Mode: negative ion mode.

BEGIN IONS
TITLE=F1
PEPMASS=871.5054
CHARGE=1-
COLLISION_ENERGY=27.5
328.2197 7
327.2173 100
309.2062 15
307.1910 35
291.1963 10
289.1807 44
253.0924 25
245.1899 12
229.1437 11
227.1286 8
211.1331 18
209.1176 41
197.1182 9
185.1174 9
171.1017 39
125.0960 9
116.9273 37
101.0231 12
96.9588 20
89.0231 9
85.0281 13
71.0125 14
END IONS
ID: The ion is C45H75O16-.
Annotated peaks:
327.2173 C18H31O5-
307.1910 C18H27O4-
291.1963 C18H27O3-
289.1807 C18H25O3-
253.0924 C9H17O8-
227.1286 C12H19O4-
209.1176 C12H17O3-
197.1182 C11H17O3-

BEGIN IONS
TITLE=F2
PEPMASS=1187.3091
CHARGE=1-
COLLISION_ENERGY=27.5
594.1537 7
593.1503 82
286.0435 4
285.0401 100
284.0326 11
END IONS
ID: The ion is C54H59O30-. Likely class: Flavonoids.
Annotated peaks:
285.0401 C15H9O6-
284.0326 C15H8O6-•

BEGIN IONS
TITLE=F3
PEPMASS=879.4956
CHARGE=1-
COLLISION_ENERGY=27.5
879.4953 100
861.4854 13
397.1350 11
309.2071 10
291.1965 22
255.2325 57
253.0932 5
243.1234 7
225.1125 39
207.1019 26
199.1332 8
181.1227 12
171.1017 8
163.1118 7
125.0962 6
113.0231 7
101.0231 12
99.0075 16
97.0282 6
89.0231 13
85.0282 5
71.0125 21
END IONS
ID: Ion C43H75O18-, likely [M-H]- of C43H76O18; structure open.
Annotated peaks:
879.4953 precursor
861.4854 C43H73O17-
397.1350 C15H25O12-
309.2071 C18H29O4-
291.1965 C18H27O3-
255.2325 C16H31O2-
253.0932 C9H17O8-
243.1234 C12H19O5-
225.1125 C12H17O4-
207.1019 C12H15O3-
199.1332 C11H19O3-
181.1227 C11H17O2-

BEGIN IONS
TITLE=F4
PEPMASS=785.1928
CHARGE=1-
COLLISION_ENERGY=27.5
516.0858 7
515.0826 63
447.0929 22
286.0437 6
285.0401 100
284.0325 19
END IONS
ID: Ion C37H37O19-, likely [M-H]- of C37H38O19; structure open.
Annotated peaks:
515.0826 C24H19O13-
447.0929 C21H19O11-
285.0401 C15H9O6-
284.0325 C15H8O6-•

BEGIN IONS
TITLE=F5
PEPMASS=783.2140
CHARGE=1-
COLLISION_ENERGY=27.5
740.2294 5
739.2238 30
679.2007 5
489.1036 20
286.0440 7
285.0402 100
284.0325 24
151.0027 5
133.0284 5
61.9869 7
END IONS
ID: Ion C38H39O18-, likely [M-H]- of C38H40O18; structure open. Likely class: Flavonoids.
Annotated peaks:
739.2238 C37H39O16-
489.1036 C23H21O12-
285.0402 C15H9O6-
284.0325 C15H8O6-•

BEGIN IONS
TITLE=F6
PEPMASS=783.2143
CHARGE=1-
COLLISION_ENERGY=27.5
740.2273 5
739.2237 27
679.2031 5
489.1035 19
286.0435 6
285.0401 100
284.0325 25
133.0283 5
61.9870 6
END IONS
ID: Ion C38H39O18-, likely [M-H]- of C38H40O18; structure open. Likely class: Flavonoids.
Annotated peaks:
739.2237 C37H39O16-
679.2031 C35H35O14-
489.1035 C23H21O12-
285.0401 C15H9O6-
284.0325 C15H8O6-•

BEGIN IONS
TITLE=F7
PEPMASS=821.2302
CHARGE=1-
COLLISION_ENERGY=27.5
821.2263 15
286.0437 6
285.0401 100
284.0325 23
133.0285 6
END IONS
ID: The ion is C41H41O18-. Likely class: Flavonoids.
Annotated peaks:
821.2263 precursor
285.0401 C15H9O6-
284.0325 C15H8O6-•

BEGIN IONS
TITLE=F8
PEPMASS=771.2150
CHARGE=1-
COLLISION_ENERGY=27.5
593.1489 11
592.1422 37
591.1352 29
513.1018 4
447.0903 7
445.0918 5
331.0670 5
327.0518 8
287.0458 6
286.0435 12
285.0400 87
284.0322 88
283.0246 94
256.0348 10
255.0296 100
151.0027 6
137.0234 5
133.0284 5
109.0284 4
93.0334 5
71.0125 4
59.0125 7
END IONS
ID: Ion C37H39O18-, likely [M-H]- of C37H40O18; structure open. Likely class: Flavonoids.
Annotated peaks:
592.1422 C27H28O15-•
591.1352 C27H27O15-
445.0918 C25H17O8-
331.0670 C13H15O10-
327.0518 C17H11O7-
285.0400 C15H9O6-
284.0322 C15H8O6-•

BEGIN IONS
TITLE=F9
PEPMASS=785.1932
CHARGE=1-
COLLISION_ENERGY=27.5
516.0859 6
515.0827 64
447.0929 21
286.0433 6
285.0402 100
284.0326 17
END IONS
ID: Ion C37H37O19-, likely [M-H]- of C37H38O19; structure open. Likely class: Flavonoids.
Annotated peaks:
515.0827 C24H19O13-
447.0929 C21H19O11-
285.0402 C15H9O6-
284.0326 C15H8O6-•

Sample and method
Organism listed for the study: Wisteria sinensis
Instrument: Q Exactive
Title: Reference metabolome of Wisteria sinensis, several tissues, redundant spectra removed
